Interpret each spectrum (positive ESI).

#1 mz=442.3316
67.0543 (14, C5H7+), 79.0542 (12, C6H7+), 81.0698 (10, C6H9+), 86.0963 (100, C5H12N+), 91.0540 (14, C7H7+), 93.0699 (12, C7H9+), 105.0699 (10, C8H9+), 119.0855 (10, C9H11+), 131.0854 (13, C10H11+), 132.1017 (52, C6H14NO2+), 145.1008 (10, C11H13+), 157.1010 (8, C12H13+), 311.2369 (13, C22H31O+), 442.3311 (63, C28H44NO3+ (precursor))
Assignment: Likely formula C28H43NO3 ([M+H]+, ion C28H44NO3+). Class: Carboxylic acids and derivatives. Eluted at 510 s.

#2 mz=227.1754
55.0544 (4), 57.0702 (5, C4H9+), 68.0495 (12, C4H6N+), 69.0699 (6, C5H9+), 86.0964 (6, C5H12N+), 95.0855 (3), 100.1119 (7, C6H14N+), 114.0912 (100, C6H12NO+), 181.1337 (11, C10H17N2O+ (C2H6O lost))
Assignment: Ion formula C12H23N2O2+; adduct and structure open. Eluted at 197 s.

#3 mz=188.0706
55.9346 (11), 71.0490 (26), 97.1011 (16), 105.9349 (10), 107.0855 (15), 118.0649 (44, C8H8N+ (C3H2O2 lost)), 125.0957 (16), 135.0801 (11), 142.1223 (13), 144.0806 (22, C10H10N+ (CO2 lost)), 146.0599 (100, C9H8NO+ (C2H2O lost)), 170.1174 (32), 182.9534 (10), 188.0704 (33, C11H10NO2+ (precursor))
Assignment: Ion formula C11H10NO2+; adduct and structure open. Eluted at 130 s.

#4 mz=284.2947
57.0700 (10, C4H9+), 58.0085 (3), 69.0698 (6, C5H9+), 71.0856 (4, C5H11+), 78.0195 (3), 88.0756 (11, C4H10NO+), 89.0395 (3), 89.0595 (6), 103.0400 (4), 239.1484 (7), 248.2457 (4), 284.2943 (100, C18H38NO+ (precursor))
Assignment: Ion formula C18H38NO+; adduct and structure open. Eluted at 225 s.
Structure candidates for C18H37NO [M+H]+, most likely first: 0.15 4-tetradecylmorpholine, CCCCCCCCCCCCCCN1CCOCC1 | 0.85 other

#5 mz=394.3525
57.0702 (13, C4H9+), 71.0857 (9, C5H11+), 81.0699 (8, C6H9+), 89.0595 (100), 107.0699 (7, C4H11O3+), 133.0857 (23), 151.0964 (6, C6H15O4+), 194.1572 (6), 195.1224 (90, C8H19O5+), 211.9321 (5), 377.3246 (35, C21H45O5+ (NH3 lost))
Assignment: Likely formula C21H44O5 ([M+NH4]+, ion C21H48NO5+). Class: Organooxygen compounds. Eluted at 508 s.
Structure candidates for C21H44O5 [M+NH4]+, most likely first: 0.30 2-[2-[2-(2-tridecoxyethoxy)ethoxy]ethoxy]ethanol, CCCCCCCCCCCCCOCCOCCOCCOCCO | 0.05 2-[2-[2-[2-(11-methyldodecoxy)ethoxy]ethoxy]ethoxy]ethanol, CC(C)CCCCCCCCCCOCCOCCOCCOCCO | 0.65 other

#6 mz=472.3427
60.0809 (16, C3H10N+), 67.0543 (14, C5H7+), 79.0539 (11, C6H7+), 81.0697 (5, C6H9+), 85.0282 (43, C4H5O2+), 91.0542 (11, C7H7+), 93.0698 (8, C7H9+), 95.0855 (12, C7H11+), 98.9370 (5), 105.0698 (6, C8H9+), 334.1923 (6), 472.3417 (100, C29H46NO4+ (precursor))
Assignment: Ion formula C29H46NO4+; adduct and structure open. Eluted at 425 s.

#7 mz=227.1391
55.0544 (13, C4H7+), 57.0701 (14, C4H9+), 68.0495 (68, C4H6N+), 69.0700 (15, C5H9+), 70.0650 (10, C4H8N+), 81.0699 (11, C6H9+), 83.0855 (12, C6H11+), 86.0964 (47, C5H12N+), 100.1121 (20, C6H14N+), 107.0851 (10, C8H11+), 114.0913 (100, C6H12NO+), 153.1384 (16, C9H17N2+ (C2H2O3 lost)), 181.1335 (56, C10H17N2O+ (CH2O2 lost)), 227.1423 (22)
Assignment: Likely formula C11H18N2O3 ([M+H]+, ion C11H19N2O3+). Eluted at 200 s.
Structure candidates for C11H18N2O3 [M+H]+, most likely first: 0.08 CCC(C)C(NC(=O)C1CC=CN1)C(=O)O (in silico) | 0.04 CC(C)CC(NC(=O)C1CC=CN1)C(=O)O (in silico) | 0.04 CC(C)CC1N=C(O)C2CCC(O)N2C1=O | 0.84 other

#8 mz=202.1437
57.0701 (100, C4H9+ from *CCCC), 67.0542 (6, C5H7+), 76.0392 (100, C2H6NO2+), 109.1011 (12, C8H13+ (C2H7NO3 lost)), 127.1115 (31, C8H15O+ (C2H5NO2 lost))
Assignment: [M+H]+, C10H19NO3, CCCCCCCC(O)=NCC(=O)O, Capryloylglycine [level 2] Isomers are not excluded. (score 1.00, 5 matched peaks). Eluted at 322 s.

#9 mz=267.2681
55.0545 (13, C4H7+), 57.0701 (100, C4H9+), 67.0543 (27, C5H7+), 69.0699 (18, C5H9+), 71.0855 (57, C5H11+), 79.0541 (6, C6H7+), 81.0698 (38, C6H9+), 83.0854 (14, C6H11+), 85.1011 (22, C6H13+), 95.0855 (47, C7H11+), 97.1011 (6, C7H13+), 109.1009 (15, C8H13+), 111.1168 (7, C8H15+), 123.1171 (9, C9H15+)
Assignment: Ion formula C18H35O+; adduct and structure open. Class: Fatty Acyls. Eluted at 566 s.

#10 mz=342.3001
55.0546 (3), 57.0701 (9, C4H9+), 58.0653 (86, C3H8N+), 71.0855 (10, C5H11+), 79.9327 (3), 85.1013 (3), 93.9869 (3), 95.0856 (5, C7H11+), 104.0704 (100, C4H10NO2+), 160.1821 (3), 272.0943 (3), 277.9164 (3), 286.7746 (4), 342.3002 (14, C20H40NO3+ (precursor))
Assignment: Likely formula C20H39NO3 ([M+H]+, ion C20H40NO3+). Class: Carboxylic acids and derivatives. Eluted at 515 s.

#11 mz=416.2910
83.0602 (5, C4H7N2+), 95.0601 (4, C5H7N2+), 110.0711 (100, C5H8N3+), 156.0764 (34, C6H10N3O2+), 416.2901 (60, C24H38N3O3+ (precursor))
Assignment: Likely formula C24H37N3O3 ([M+H]+, ion C24H38N3O3+). Class: Carboxylic acids and derivatives. Eluted at 390 s.

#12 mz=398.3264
57.0336 (3, C3H5O+), 60.0809 (10, C3H10N+), 69.0701 (3, C5H9+), 70.0650 (24), 71.0684 (6), 81.0697 (3, C6H9+), 83.0856 (4, C6H11+), 85.0283 (100, C4H5O2+), 95.0853 (4, C7H11+), 115.0864 (24), 116.0708 (5), 116.0900 (6), 342.6604 (4), 398.3250 (68, C23H44NO4+ (precursor))
Assignment: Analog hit: CAR 16:0 | [M+H]+ | delta -2.0157 | -H2. Likely C23H43NO4, observed as [M+H]+. The formula is firmer than the structure. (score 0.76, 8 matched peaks). Eluted at 420 s.

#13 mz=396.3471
55.0545 (3, C4H7+), 69.0699 (3, C5H9+), 81.0695 (4, C6H9+), 86.0963 (100, C5H12N+), 132.1017 (48, C6H14NO2+), 350.3415 (5), 378.3363 (3), 396.3470 (34, C24H46NO3+ (precursor))
Assignment: C24H45NO3, seen as [M+H]+: FA 18:1 amide of leucine. Double-bond position and branching are not determined. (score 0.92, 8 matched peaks). Eluted at 538 s.

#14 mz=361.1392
199.0865 (8, C12H11N2O+), 199.1225 (11, C13H15N2+), 200.0936 (14, C12H12N2O+•), 213.1009 (13), 214.1084 (4), 227.1174 (9, C14H15N2O+), 241.0977 (5, C14H13N2O2+), 255.1122 (28, C15H15N2O2+), 273.1226 (45, C15H17N2O3+ (C3H4O3 lost)), 283.1071 (20, C16H15N2O3+ (C2H6O3 lost)), 301.1187 (20, C16H17N2O4+ (C2H4O2 lost)), 333.1447 (10, C17H21N2O5+ (CO lost)), 343.1283 (7, C18H19N2O5+ (H2O lost)), 361.1385 (100, C18H21N2O6+ (precursor))
Assignment: Likely formula C18H20N2O6 ([M+H]+, ion C18H21N2O6+). Eluted at 264 s.
Structure candidates for C18H20N2O6 [M+H]+, most likely first: 0.09 CC1=C(CCC(=O)O)C(=Cc2[nH]c(C=O)c(C)c2CCC(=O)O)NC1=O (in silico) | 0.03 Cc1c(-c2[nH]c(C=O)c(CCC(=O)O)c2C)[nH]c(C=O)c1CCC(=O)O (in silico) | 0.03 Cc1c(C=O)[nH]c(-c2[nH]c(C=O)c(C)c2CCC(=O)O)c1CCC(=O)O (in silico) | 0.85 other

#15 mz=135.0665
67.0417 (4), 68.0369 (3), 69.0209 (3), 79.0542 (5), 83.0239 (4), 84.0317 (12), 93.0446 (100, C5H5N2+ (CH2N2 lost)), 93.0697 (7), 94.0524 (92, C5H6N2+•), 95.0602 (7, C5H7N2+ (CN2 lost)), 108.0681 (8)
Assignment: Likely formula C6H6N4 ([M+H]+, ion C6H7N4+). Eluted at 600 s.

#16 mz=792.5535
57.0701 (17, C4H9+), 67.0542 (20, C5H7+), 71.0856 (17, C5H11+), 79.0540 (16, C6H7+), 81.0699 (13, C6H9+), 91.0542 (15, C7H7+), 93.0698 (8, C7H9+), 95.0856 (12, C7H11+), 97.1012 (9, C7H13+), 105.0700 (10, C8H9+), 109.1013 (8, C8H13+), 612.4838 (7), 651.5344 (69, C43H71O4+), 792.5525 (100, C45H79NO8P+ (precursor))
Assignment: Ion formula C45H79NO8P+; adduct and structure open. Class: Glycerophospholipids. Eluted at 484 s.

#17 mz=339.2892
55.0544 (29, C4H7+), 57.0337 (10, C3H5O+), 57.0701 (16, C4H9+), 67.0543 (22, C5H7+), 69.0699 (37, C5H9+), 81.0699 (20, C6H9+), 83.0854 (26, C6H11+), 93.0698 (10, C7H9+), 95.0852 (23, C7H11+), 97.1012 (10, C7H13+), 109.1016 (10, C8H13+), 121.1011 (9, C9H13+), 191.0005 (9), 339.2889 (100, C21H39O3+ (precursor))
Assignment: Likely formula C21H40O4 ([M+H-H2O]+, ion C21H39O3+). Class: Glycerolipids. Eluted at 520 s.

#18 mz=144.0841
55.0545 (8, C4H7+ (C3H7NS lost)), 57.0700 (15, C4H9+ (C3H5NS lost)), 81.0697 (49, C6H9+ (CH5NS lost)), 84.0445 (6), 84.9598 (12), 88.0756 (16), 98.0599 (14), 98.0965 (10, C6H12N+ (CH2S lost)), 102.0550 (4), 115.0451 (9), 116.0530 (6, C5H10NS+ (C2H4 lost)), 116.9722 (8), 127.0755 (10), 144.0837 (100, C7H14NS+ (precursor))
Assignment: Likely formula C7H13NS ([M+H]+, ion C7H14NS+). Eluted at 189 s.
Structure candidates for C7H13NS [M+H]+, most likely first: 0.27 CCC1N=C(C)C(C)S1 | 0.03 3-propyl-5,6-dihydro-2H-thiazine, CCCC1=CCCSN1 | 0.70 other

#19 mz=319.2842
57.0702 (46, C4H9+), 64.0967 (4), 71.0856 (40, C5H11+), 85.1011 (14, C6H13+), 89.0595 (100), 105.0779 (4), 133.0858 (27), 151.0962 (64, C6H15O4+), 292.6931 (6), 319.2848 (14, C18H39O4+ (precursor))
Assignment: Putatively Triethylene Glycol Monododecyl Ether (C18H38O4, [M+H]+): CCCCCCCCCCCCOCCOCCOCCO The spectrum does not place double bonds or branches. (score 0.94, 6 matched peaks). Eluted at 494 s.

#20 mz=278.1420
58.0652 (13), 61.0107 (11, C2H5S+), 91.0540 (14, C7H7+), 95.0854 (22, C7H11+), 109.1011 (14, C8H13+), 119.0854 (59, C9H11+), 137.0959 (68, C9H13O+), 147.0799 (12, C10H11O+), 165.0907 (28, C10H13O2+), 171.1250 (19), 183.1017 (21, C10H15O3+ (C2H9NOS lost)), 201.1115 (21, C10H17O4+ (C2H7NS lost)), 261.1149 (100, C12H21O4S+ (NH3 lost)), 278.1415 (37, C12H24NO4S+ (precursor))
Assignment: Likely formula C12H20O4S ([M+NH4]+, ion C12H24NO4S+). Eluted at 231 s.

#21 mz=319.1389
55.0544 (5, C4H7+), 59.0494 (6, C3H7O+), 69.0698 (9, C5H9+), 81.0699 (29, C6H9+), 85.0282 (29, C4H5O2+), 107.0854 (27, C8H11+), 113.0228 (12, C5H5O3+), 125.0959 (100, C8H13O+), 131.0331 (6, C5H7O4+), 141.0182 (10, C6H5O4+), 143.1066 (55, C8H15O2+), 159.0289 (8, C6H7O5+), 275.1352 (6)
Assignment: Ion formula C14H23O8+; adduct and structure open. Eluted at 242 s.

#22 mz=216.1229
55.0542 (6, C4H7+), 57.0334 (6, C3H5O+), 67.0542 (5, C5H7+), 76.0390 (22, C2H6NO2+), 81.0697 (49, C6H9+), 95.0852 (18, C7H11+), 99.0801 (100, C6H11O+), 123.0800 (5, C8H11O+ (C2H7NO3 lost)), 141.0908 (6, C8H13O2+ (C2H5NO2 lost)), 149.9907 (5), 152.1068 (6, C9H14NO+ (CH2O2 + H2O lost)), 198.1114 (8, C10H16NO3+ (H2O lost)), 198.1481 (5), 216.1218 (22, C10H18NO4+ (precursor))
Assignment: Likely formula C10H17NO4 ([M+H]+, ion C10H18NO4+). Class: Carboxylic acids and derivatives. Eluted at 246 s.
Structure candidates for C10H17NO4 [M+H]+, most likely first: 0.15 CC1CCCC(CC(=O)NCC(=O)O)O1 (in silico) | 0.85 other

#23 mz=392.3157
67.0542 (5, C5H7+), 69.0699 (6, C5H9+), 81.0699 (9, C6H9+), 84.9076 (4), 86.0962 (100, C5H12N+), 93.0700 (8, C7H9+), 95.0849 (5, C7H11+), 121.1013 (6, C9H13+), 132.1015 (58, C6H14NO2+), 137.9308 (5), 274.7505 (5), 392.3148 (18, C24H42NO3+ (precursor))
Assignment: Likely formula C24H41NO3 ([M+H]+, ion C24H42NO3+). Class: Carboxylic acids and derivatives. Eluted at 500 s.

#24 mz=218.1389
86.0964 (100, C5H12N+), 87.0441 (10, C4H7O2+), 128.9508 (7), 130.0863 (3, C6H12NO2+ (C4H8O2 lost)), 132.1019 (37, C6H14NO2+ (C4H6O2 lost)), 146.9610 (3), 148.9771 (3), 172.1327 (27, C9H18NO2+ (CH2O2 lost)), 176.9720 (15), 194.9820 (16), 218.1383 (5, C10H20NO4+ (precursor))
Assignment: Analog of 3-hydroxybutyroyl 2-aminopentanoic acid (CCCC(NC(=O)CC(C)O)C(=O)O); mass difference +14.0157, +CH2. Formula C10H19NO4, [M+H]+. Suggests one more CH2 (methylated form or homolog). Treat the relationship as a lead only. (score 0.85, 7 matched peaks). Eluted at 239 s.

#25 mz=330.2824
75.0262 (100, C3H7S+), 92.0527 (21, C3H10NS+), 183.0190 (6), 282.2788 (18, C18H36NO+ (CH4S lost)), 330.2831 (25, C19H40NOS+ (precursor))
Assignment: Likely formula C19H39NOS ([M+H]+, ion C19H40NOS+). Eluted at 538 s.

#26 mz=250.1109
61.0109 (7, C2H5S+), 81.0698 (18, C6H9+), 93.0695 (8, C7H9+), 102.0208 (4), 107.0700 (4, C4H11O3+), 109.0646 (32, C7H9O+), 111.0437 (7, C6H7O2+), 127.0753 (9, C7H11O2+), 137.0595 (100, C8H9O2+), 155.0699 (26, C8H11O3+ (C2H9NOS lost)), 173.0807 (32, C8H13O4+ (C2H7NS lost)), 233.0838 (88, C10H17O4S+ (NH3 lost)), 250.1099 (16, C10H20NO4S+ (precursor))
Assignment: Likely formula C10H16O4S ([M+NH4]+, ion C10H20NO4S+). Eluted at 188 s.

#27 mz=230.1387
67.0542 (5, C5H7+), 76.0391 (6, C2H6NO2+), 81.0698 (28, C6H9+), 99.0803 (100, C6H11O+), 109.1009 (26, C8H13+), 166.1224 (5, C10H16NO+ (CH2O2 + H2O lost)), 173.1166 (6, C9H17O3+ (C2H3NO lost)), 212.1277 (14, C11H18NO3+ (H2O lost)), 212.1647 (6), 230.1387 (21, C11H20NO4+ (precursor))
Assignment: Ion formula C11H20NO4+; adduct and structure open. Class: Carboxylic acids and derivatives. Eluted at 260 s.

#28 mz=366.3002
58.0653 (99, C3H8N+), 67.0543 (11, C5H7+), 81.0699 (8, C6H9+), 95.0854 (11, C7H11+), 104.0705 (100, C4H10NO2+), 121.1013 (5, C9H13+), 123.1158 (5, C9H15+), 133.8695 (4), 160.9387 (5), 366.2995 (36, C22H40NO3+ (precursor))
Assignment: Likely formula C22H39NO3 ([M+H]+, ion C22H40NO3+). Eluted at 499 s.

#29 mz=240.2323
57.0701 (11, C4H9+), 67.0542 (6, C5H7+), 71.0854 (5, C5H11+), 81.0701 (7, C6H9+), 83.0849 (5, C6H11+), 89.0594 (6), 95.0856 (17, C7H11+), 195.1233 (5), 240.2322 (100, C15H30NO+ (precursor))
Assignment: Ion formula C15H30NO+; adduct and structure open. Eluted at 368 s.

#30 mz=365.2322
93.0696 (10, C7H9+), 95.0852 (7, C7H11+), 97.0646 (10, C6H9O+), 107.0852 (7, C8H11+), 109.0645 (7, C7H9O+), 119.0852 (7, C9H11+), 121.0644 (16, C8H9O+), 123.0804 (9, C8H11O+), 133.1010 (8, C10H13+), 145.1007 (11, C11H13+), 147.1164 (8, C11H15+), 269.1893 (11, C19H25O+ (C2H8O4 lost)), 329.2100 (10, C21H29O3+ (2 H2O lost)), 365.2315 (100, C21H33O5+ (precursor))
Assignment: Ion formula C21H33O5+; adduct and structure open. Class: Steroids and steroid derivatives. Eluted at 236 s.

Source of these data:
Species: Mus musculus
Mass spectrometer: Q Exactive
Study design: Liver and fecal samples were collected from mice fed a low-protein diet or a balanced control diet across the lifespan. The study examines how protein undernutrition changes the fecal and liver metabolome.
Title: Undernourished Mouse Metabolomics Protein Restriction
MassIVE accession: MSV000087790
